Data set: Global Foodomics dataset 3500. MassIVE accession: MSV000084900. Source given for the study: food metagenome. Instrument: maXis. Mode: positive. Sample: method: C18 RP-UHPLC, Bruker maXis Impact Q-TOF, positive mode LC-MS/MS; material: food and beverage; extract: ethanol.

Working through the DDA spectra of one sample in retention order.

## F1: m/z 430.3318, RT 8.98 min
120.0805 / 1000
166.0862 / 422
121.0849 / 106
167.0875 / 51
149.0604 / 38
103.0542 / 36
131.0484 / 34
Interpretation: C27H44NO3+; most likely C27H43NO3 as [M+H]+. No structure assigned. Class: Carboxylic acids and derivatives.
Peak formulas, by exact mass: 166.0862 = C9H12NO2+; 120.0805 = C8H10N+

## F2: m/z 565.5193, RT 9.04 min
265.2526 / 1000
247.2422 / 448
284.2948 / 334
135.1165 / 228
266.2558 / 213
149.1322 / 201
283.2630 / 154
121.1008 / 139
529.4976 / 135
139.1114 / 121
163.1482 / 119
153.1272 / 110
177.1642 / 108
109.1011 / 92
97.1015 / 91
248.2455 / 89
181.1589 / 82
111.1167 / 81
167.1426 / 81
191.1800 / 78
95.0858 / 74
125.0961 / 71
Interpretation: Ion formula C36H69O4+; adduct and structure open. Class: Fatty Acyls.
Peak formulas, by exact mass: 529.4976 = C36H65O2+; 283.2630 = C18H35O2+; 265.2526 = C18H33O+; 247.2422 = C18H31+; 191.1800 = C14H23+; 181.1589 = C12H21O+; 177.1642 = C13H21+; 167.1426 = C11H19O+; 163.1482 = C12H19+; 153.1272 = C10H17O+; 149.1322 = C11H17+; 139.1114 = C9H15O+; 135.1165 = C10H15+; 125.0961 = C8H13O+; 121.1008 = C9H13+; 111.1167 = C8H15+; 109.1011 = C8H13+; 97.1015 = C7H13+; 95.0858 = C7H11+

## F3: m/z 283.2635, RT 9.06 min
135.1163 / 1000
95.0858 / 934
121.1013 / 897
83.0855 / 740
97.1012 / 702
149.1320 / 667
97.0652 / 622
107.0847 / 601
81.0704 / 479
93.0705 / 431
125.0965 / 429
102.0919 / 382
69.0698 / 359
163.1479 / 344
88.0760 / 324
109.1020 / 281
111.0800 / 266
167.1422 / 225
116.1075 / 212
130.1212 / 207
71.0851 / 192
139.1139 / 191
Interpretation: Ion formula C18H35O2+; adduct and structure open.
Peak formulas, by exact mass: 167.1422 = C11H19O+; 149.1320 = C11H17+; 135.1163 = C10H15+; 125.0965 = C8H13O+; 121.1013 = C9H13+; 111.0800 = C7H11O+; 109.1020 = C8H13+; 107.0847 = C8H11+; 97.1012 = C7H13+; 97.0652 = C6H9O+; 95.0858 = C7H11+; 93.0705 = C7H9+; 83.0855 = C6H11+; 81.0704 = C6H9+; 71.0851 = C5H11+; 69.0698 = C5H9+

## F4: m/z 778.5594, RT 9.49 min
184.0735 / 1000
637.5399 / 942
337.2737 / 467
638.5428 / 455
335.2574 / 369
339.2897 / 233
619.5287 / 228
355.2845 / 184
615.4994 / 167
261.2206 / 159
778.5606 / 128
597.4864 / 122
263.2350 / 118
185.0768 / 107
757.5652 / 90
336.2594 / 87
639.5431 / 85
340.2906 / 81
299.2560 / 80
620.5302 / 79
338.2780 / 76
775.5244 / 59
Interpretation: Ion formula C41H81NO10P+; adduct and structure open. Class: Glycerophospholipids.
Peak formulas, by exact mass: 778.5606 = C41H81NO10P+ precursor; 637.5399 = C39H73O6+; 619.5287 = C39H71O5+; 615.4994 = C39H67O5+; 355.2845 = C21H39O4+; 339.2897 = C21H39O3+; 337.2737 = C21H37O3+; 335.2574 = C21H35O3+; 261.2206 = C18H29O+; 184.0735 = C5H15NO4P+

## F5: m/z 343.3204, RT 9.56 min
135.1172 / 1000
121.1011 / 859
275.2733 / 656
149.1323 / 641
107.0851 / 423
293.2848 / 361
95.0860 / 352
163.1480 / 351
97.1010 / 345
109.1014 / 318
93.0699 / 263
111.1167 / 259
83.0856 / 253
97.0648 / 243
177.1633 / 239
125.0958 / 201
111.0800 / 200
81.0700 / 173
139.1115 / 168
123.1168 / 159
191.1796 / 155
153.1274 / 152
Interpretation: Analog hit: Methyl 12-hydroxyoctadecanoate | CCCCCCC(O)CCCCCCCCCCC(=O)OC | [M+H]+ | delta +28.0313 | +C2H4. 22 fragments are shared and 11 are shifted. Ion C21H43O3+, neutral C21H42O3. Suggests C2H4 more (chain two carbons longer, or two methyls). The scaffold is a hypothesis.
Peak formulas, by exact mass: 293.2848 = C20H37O+; 275.2733 = C20H35+; 177.1633 = C13H21+; 163.1480 = C12H19+; 153.1274 = C10H17O+; 149.1323 = C11H17+; 139.1115 = C9H15O+; 135.1172 = C10H15+; 125.0958 = C8H13O+; 123.1168 = C9H15+; 121.1011 = C9H13+; 111.1167 = C8H15+; 111.0800 = C7H11O+; 109.1014 = C8H13+; 107.0851 = C8H11+; 97.1010 = C7H13+; 97.0648 = C6H9O+; 95.0860 = C7H11+; 93.0699 = C7H9+; 83.0856 = C6H11+; 81.0700 = C6H9+

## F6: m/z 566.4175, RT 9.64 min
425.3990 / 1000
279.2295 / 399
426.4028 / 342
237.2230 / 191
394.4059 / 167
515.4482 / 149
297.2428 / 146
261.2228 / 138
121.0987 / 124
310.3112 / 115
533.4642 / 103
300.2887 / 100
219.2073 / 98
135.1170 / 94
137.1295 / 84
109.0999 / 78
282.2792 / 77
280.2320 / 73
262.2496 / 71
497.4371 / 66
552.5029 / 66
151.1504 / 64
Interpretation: Level 3: LPE 24:0 | C29H60NO7P | [M+H]+. Branching and the place of the chain on the backbone are not determined.
Peak formulas, by exact mass: 425.3990 = C27H53O3+; 394.4059 = C26H52NO+; 310.3112 = C20H40NO+; 300.2887 = C18H38NO2+; 297.2428 = C18H33O3+; 282.2792 = C18H36NO+; 135.1170 = C10H15+

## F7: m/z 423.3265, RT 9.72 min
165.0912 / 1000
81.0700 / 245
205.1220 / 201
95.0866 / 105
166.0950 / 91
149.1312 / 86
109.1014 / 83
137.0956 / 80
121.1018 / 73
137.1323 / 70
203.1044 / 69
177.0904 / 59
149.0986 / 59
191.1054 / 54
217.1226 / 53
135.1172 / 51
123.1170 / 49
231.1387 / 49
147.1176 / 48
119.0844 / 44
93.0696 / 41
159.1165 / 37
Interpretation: Ion formula C29H43O2+; adduct and structure open. Class: Prenol lipids.
Peak formulas, by exact mass: 231.1387 = C15H19O2+; 217.1226 = C14H17O2+; 205.1220 = C13H17O2+; 177.0904 = C11H13O2+; 165.0912 = C10H13O2+; 147.1176 = C11H15+; 137.1323 = C10H17+; 137.0956 = C9H13O+; 135.1172 = C10H15+; 123.1170 = C9H15+; 121.1018 = C9H13+; 109.1014 = C8H13+; 93.0696 = C7H9+; 81.0700 = C6H9+
Structure candidates, most likely first: Vatiquinone, CC(C)=CCCC(C)=CCCC(C)=CCCC(C)(O)CCC1=C(C)C(=O)C(C)=C(C)C1=O as [M+H-H2O]+, p=30%; CC(C)=CCCC(C)=CC=CC(C)=CCCC1(C)CCc2c(C)c(O)c(C)c(C)c2O1 as [M+H]+, p=10%; something else, p=60%

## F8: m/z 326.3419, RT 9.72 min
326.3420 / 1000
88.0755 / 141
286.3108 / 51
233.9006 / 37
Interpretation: Ion formula C21H44NO+; adduct and structure open.
Peak formulas, by exact mass: 326.3420 = C21H44NO+ precursor; 286.3108 = C18H40NO+; 88.0755 = C4H10NO+

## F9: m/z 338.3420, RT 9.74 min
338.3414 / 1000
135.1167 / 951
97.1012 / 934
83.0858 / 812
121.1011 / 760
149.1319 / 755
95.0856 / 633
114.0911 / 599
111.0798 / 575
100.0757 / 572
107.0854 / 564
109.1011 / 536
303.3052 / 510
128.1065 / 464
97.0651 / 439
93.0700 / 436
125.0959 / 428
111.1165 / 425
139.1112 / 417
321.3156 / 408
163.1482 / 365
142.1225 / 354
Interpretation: Ion formula C22H44NO+; adduct and structure open. Class: Fatty Acyls.
Peak formulas, by exact mass: 338.3414 = C22H44NO+ precursor; 321.3156 = C22H41O+; 303.3052 = C22H39+; 163.1482 = C12H19+; 149.1319 = C11H17+; 142.1225 = C8H16NO+; 139.1112 = C9H15O+; 135.1167 = C10H15+; 128.1065 = C7H14NO+; 125.0959 = C8H13O+; 121.1011 = C9H13+; 114.0911 = C6H12NO+; 111.1165 = C8H15+; 111.0798 = C7H11O+; 109.1011 = C8H13+; 107.0854 = C8H11+; 100.0757 = C5H10NO+; 97.1012 = C7H13+; 97.0651 = C6H9O+; 95.0856 = C7H11+; 93.0700 = C7H9+; 83.0858 = C6H11+

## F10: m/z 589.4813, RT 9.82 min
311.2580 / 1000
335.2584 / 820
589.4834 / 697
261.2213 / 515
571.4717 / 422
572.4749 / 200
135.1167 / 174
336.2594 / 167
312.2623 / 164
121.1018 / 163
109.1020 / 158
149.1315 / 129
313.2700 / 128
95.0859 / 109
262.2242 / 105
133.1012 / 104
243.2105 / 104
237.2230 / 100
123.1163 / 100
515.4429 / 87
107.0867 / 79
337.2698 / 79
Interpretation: C37H65O5+; most likely C37H64O5 as [M+H]+. No structure assigned.
Peak formulas, by exact mass: 589.4834 = C37H65O5+ precursor; 571.4717 = C37H63O4+; 335.2584 = C21H35O3+; 311.2580 = C19H35O3+; 261.2213 = C18H29O+; 243.2105 = C18H27+; 149.1315 = C11H17+; 135.1167 = C10H15+; 133.1012 = C10H13+; 123.1163 = C9H15+; 121.1018 = C9H13+; 109.1020 = C8H13+; 95.0859 = C7H11+

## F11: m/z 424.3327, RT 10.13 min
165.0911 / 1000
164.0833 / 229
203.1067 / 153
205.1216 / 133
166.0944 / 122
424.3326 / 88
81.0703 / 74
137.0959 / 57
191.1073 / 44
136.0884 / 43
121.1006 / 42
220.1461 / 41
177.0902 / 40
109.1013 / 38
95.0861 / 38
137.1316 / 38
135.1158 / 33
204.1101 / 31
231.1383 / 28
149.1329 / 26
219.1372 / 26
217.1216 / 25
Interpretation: The ion is best explained as C29H44O2+.
Peak formulas, by exact mass: 424.3326 = C29H44O2+ precursor; 205.1216 = C13H17O2+; 203.1067 = C13H15O2+; 191.1073 = C12H15O2+; 165.0911 = C10H13O2+; 164.0833 = C10H12O2+•; 137.0959 = C9H13O+; 121.1006 = C9H13+; 81.0703 = C6H9+

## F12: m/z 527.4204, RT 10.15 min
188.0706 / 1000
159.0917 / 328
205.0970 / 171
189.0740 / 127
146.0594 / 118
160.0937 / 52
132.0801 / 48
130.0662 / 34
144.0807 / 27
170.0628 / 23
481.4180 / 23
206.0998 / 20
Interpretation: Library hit: CCCCCCCCCCCCCCCCCCCCCC(=O)NC(Cc1c[nH]c2ccccc12)C(=O)O; C33H54N2O3; [M+H]+. Chain, branch and double-bond positions are not determined.
Peak formulas, by exact mass: 205.0970 = C11H13N2O2+; 188.0706 = C11H10NO2+; 159.0917 = C10H11N2+; 146.0594 = C9H8NO+; 144.0807 = C10H10N+; 132.0801 = C9H10N+

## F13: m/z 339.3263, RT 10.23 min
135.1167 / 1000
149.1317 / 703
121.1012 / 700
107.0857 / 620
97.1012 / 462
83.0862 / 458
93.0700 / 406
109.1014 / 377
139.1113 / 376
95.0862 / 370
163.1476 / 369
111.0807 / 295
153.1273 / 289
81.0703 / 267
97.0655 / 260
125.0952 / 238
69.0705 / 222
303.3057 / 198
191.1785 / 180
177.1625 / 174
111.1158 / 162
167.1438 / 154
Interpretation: Ion formula C22H43O2+; adduct and structure open.
Peak formulas, by exact mass: 303.3057 = C22H39+; 167.1438 = C11H19O+; 163.1476 = C12H19+; 153.1273 = C10H17O+; 149.1317 = C11H17+; 139.1113 = C9H15O+; 135.1167 = C10H15+; 125.0952 = C8H13O+; 121.1012 = C9H13+; 111.1158 = C8H15+; 111.0807 = C7H11O+; 109.1014 = C8H13+; 107.0857 = C8H11+; 97.1012 = C7H13+; 97.0655 = C6H9O+; 95.0862 = C7H11+; 93.0700 = C7H9+; 83.0862 = C6H11+; 81.0703 = C6H9+; 69.0705 = C5H9+

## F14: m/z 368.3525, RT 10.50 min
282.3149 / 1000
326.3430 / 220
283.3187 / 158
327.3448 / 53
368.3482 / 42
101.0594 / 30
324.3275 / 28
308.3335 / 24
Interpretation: Ion formula C23H46NO2+; adduct and structure open.
Peak formulas, by exact mass: 368.3482 = C23H46NO2+ precursor; 326.3430 = C21H44NO+; 282.3149 = C19H40N+

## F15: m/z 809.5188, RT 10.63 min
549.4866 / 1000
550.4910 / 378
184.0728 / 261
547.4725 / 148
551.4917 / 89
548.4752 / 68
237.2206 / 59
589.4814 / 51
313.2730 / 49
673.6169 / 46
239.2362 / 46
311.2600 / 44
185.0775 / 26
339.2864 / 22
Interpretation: C41H78O13P+; most likely C41H77O13P as [M+H]+. No structure assigned. Class: Glycerophospholipids.
Peak formulas, by exact mass: 589.4814 = C37H65O5+; 549.4866 = C35H65O4+; 547.4725 = C35H63O4+; 313.2730 = C19H37O3+; 239.2362 = C16H31O+; 237.2206 = C16H29O+; 184.0728 = C9H12O4+•

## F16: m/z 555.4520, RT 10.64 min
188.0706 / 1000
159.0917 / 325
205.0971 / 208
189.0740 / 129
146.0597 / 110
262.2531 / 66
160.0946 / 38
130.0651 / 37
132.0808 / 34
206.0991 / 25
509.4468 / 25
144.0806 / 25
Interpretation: Ion formula C35H59N2O3+; adduct and structure open. Class: Carboxylic acids and derivatives.
Peak formulas, by exact mass: 262.2531 = C18H32N+; 205.0971 = C11H13N2O2+; 188.0706 = C11H10NO2+; 159.0917 = C10H11N2+; 146.0597 = C9H8NO+

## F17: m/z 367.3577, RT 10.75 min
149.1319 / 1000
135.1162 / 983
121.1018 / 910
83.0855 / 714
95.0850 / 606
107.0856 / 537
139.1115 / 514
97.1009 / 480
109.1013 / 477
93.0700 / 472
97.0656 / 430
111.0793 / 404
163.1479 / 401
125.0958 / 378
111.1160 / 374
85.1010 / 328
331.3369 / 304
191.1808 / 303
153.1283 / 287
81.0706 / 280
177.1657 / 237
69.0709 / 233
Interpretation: Ion formula C24H47O2+; adduct and structure open.
Peak formulas, by exact mass: 331.3369 = C24H43+; 163.1479 = C12H19+; 153.1283 = C10H17O+; 149.1319 = C11H17+; 139.1115 = C9H15O+; 135.1162 = C10H15+; 125.0958 = C8H13O+; 121.1018 = C9H13+; 111.1160 = C8H15+; 109.1013 = C8H13+; 107.0856 = C8H11+; 97.1009 = C7H13+; 97.0656 = C6H9O+; 95.0850 = C7H11+; 93.0700 = C7H9+; 85.1010 = C6H13+; 83.0855 = C6H11+; 81.0706 = C6H9+

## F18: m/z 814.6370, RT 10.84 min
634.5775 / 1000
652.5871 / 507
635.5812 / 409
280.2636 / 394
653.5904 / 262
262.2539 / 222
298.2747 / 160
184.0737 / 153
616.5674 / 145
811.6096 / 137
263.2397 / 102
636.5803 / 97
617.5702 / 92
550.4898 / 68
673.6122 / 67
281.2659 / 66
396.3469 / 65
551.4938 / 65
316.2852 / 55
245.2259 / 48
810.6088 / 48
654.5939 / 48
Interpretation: Ion formula C46H88NO10+; adduct and structure open. Class: Sphingolipids.
Peak formulas, by exact mass: 673.6122 = C44H81O4+; 652.5871 = C40H78NO5+; 634.5775 = C40H76NO4+; 617.5702 = C37H77O6+; 616.5674 = C40H74NO3+; 396.3469 = C24H46NO3+; 316.2852 = C18H38NO3+; 298.2747 = C18H36NO2+; 280.2636 = C18H34NO+; 262.2539 = C18H32N+; 245.2259 = C18H29+; 184.0737 = C9H12O4+•

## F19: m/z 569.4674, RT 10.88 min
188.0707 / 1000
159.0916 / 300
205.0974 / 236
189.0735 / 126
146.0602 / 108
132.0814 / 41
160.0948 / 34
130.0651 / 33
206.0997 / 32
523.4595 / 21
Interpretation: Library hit: CCCCCCCCCCCCCCCCCCCCCCCCC(=O)NC(Cc1c[nH]c2ccccc12)C(=O)O; C36H60N2O3; [M+H]+. The spectrum does not place double bonds or branches.
Peak formulas, by exact mass: 205.0974 = C11H13N2O2+; 188.0707 = C11H10NO2+; 159.0916 = C10H11N2+; 146.0602 = C9H8NO+; 132.0814 = C9H10N+; 130.0651 = C9H8N+

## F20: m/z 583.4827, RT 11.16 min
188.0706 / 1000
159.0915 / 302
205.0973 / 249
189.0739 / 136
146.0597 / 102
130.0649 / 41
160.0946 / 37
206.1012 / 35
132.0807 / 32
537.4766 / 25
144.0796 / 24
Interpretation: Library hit: CCCCCCCCCCCCCCCCCCCCCCCCCC(=O)NC(Cc1c[nH]c2ccccc12)C(=O)O; C37H62N2O3; [M+H]+. Chain, branch and double-bond positions are not determined.
Peak formulas, by exact mass: 537.4766 = C36H61N2O+; 205.0973 = C11H13N2O2+; 188.0706 = C11H10NO2+; 159.0915 = C10H11N2+; 146.0597 = C9H8NO+; 132.0807 = C9H10N+; 130.0649 = C9H8N+

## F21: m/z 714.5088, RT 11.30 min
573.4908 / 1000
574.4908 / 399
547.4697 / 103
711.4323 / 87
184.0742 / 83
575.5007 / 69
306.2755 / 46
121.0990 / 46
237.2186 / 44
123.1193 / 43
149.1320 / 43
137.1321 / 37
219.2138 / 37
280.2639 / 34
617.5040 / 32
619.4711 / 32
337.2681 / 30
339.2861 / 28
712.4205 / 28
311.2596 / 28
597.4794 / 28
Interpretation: The ion is best explained as C39H73NO8P+.
Peak formulas, by exact mass: 575.5007 = C37H67O4+; 547.4697 = C35H63O4+; 149.1320 = C11H17+

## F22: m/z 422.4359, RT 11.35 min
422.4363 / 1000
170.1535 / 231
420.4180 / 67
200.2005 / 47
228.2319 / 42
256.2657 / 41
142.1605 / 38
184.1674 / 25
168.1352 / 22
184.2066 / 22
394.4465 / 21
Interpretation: Ion formula C28H56NO+; adduct and structure open.
Peak formulas, by exact mass: 422.4363 = C28H56NO+ precursor; 228.2319 = C14H30NO+; 200.2005 = C12H26NO+; 184.2066 = C12H26N+; 170.1535 = C10H20NO+
Structure candidates for C28H55NO [M+H]+, most likely first: N-octadecyldec-9-enamide, C=CCCCCCCCC(=O)NCCCCCCCCCCCCCCCCCC, p=11%; 2-methyl-N-octadecylnon-8-enamide, C=CCCCCCC(C)C(=O)NCCCCCCCCCCCCCCCCCC, p=3%; something else, p=86%

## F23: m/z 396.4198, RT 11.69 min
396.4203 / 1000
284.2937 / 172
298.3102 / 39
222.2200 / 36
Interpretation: Ion formula C26H54NO+; adduct and structure open.
Peak formulas, by exact mass: 396.4203 = C26H54NO+ precursor; 298.3102 = C19H40NO+; 284.2937 = C18H38NO+
Structure candidates for C26H53NO [M+H]+, most likely first: 16-methyl-N-octylheptadecanamide, CCCCCCCCNC(=O)CCCCCCCCCCCCCCC(C)C, p=22%; N-octyloctadecanamide, CCCCCCCCCCCCCCCCCC(=O)NCCCCCCCC, p=13%; N-(2-ethylhexyl)octadecanamide, CCCCCCCCCCCCCCCCCC(=O)NCC(CC)CCCC, p=7%; N-(2-ethylhexyl)-16-methylheptadecanamide, CCCCC(CC)CNC(=O)CCCCCCCCCCCCCCC(C)C, p=5%; something else, p=53%

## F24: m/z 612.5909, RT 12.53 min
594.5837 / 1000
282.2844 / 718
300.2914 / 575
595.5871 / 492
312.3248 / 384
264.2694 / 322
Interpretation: C38H78NO4+; most likely C38H77NO4 as [M+H]+. No structure assigned. Class: Sphingolipids.
Peak formulas, by exact mass: 594.5837 = C38H76NO3+; 312.3248 = C20H42NO+; 264.2694 = C18H34N+

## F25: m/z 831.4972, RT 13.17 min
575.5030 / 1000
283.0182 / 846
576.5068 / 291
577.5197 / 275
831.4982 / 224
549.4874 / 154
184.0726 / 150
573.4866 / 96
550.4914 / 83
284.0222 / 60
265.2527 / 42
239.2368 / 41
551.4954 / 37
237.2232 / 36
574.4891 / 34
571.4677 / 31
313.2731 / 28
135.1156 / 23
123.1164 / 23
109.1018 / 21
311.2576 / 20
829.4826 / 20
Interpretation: C41H77NaO13P+; most likely C41H77O13P as [M+Na]+. No structure assigned. Class: Glycerophospholipids.
Peak formulas, by exact mass: 831.4982 = C41H77NaO13P+ precursor; 577.5197 = C37H69O4+; 283.0182 = C6H13NaO9P+; 265.2527 = C18H33O+; 239.2368 = C16H31O+; 184.0726 = C9H12O4+•

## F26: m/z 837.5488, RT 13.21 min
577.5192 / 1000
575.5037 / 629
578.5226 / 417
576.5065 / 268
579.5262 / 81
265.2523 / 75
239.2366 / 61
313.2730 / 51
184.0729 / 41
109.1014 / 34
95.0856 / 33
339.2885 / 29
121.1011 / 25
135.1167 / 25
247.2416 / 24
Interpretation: C43H82O13P+; most likely C43H81O13P as [M+H]+. No structure assigned.
Peak formulas, by exact mass: 577.5192 = C37H69O4+; 575.5037 = C37H67O4+; 313.2730 = C19H37O3+; 265.2523 = C18H33O+; 239.2366 = C16H31O+
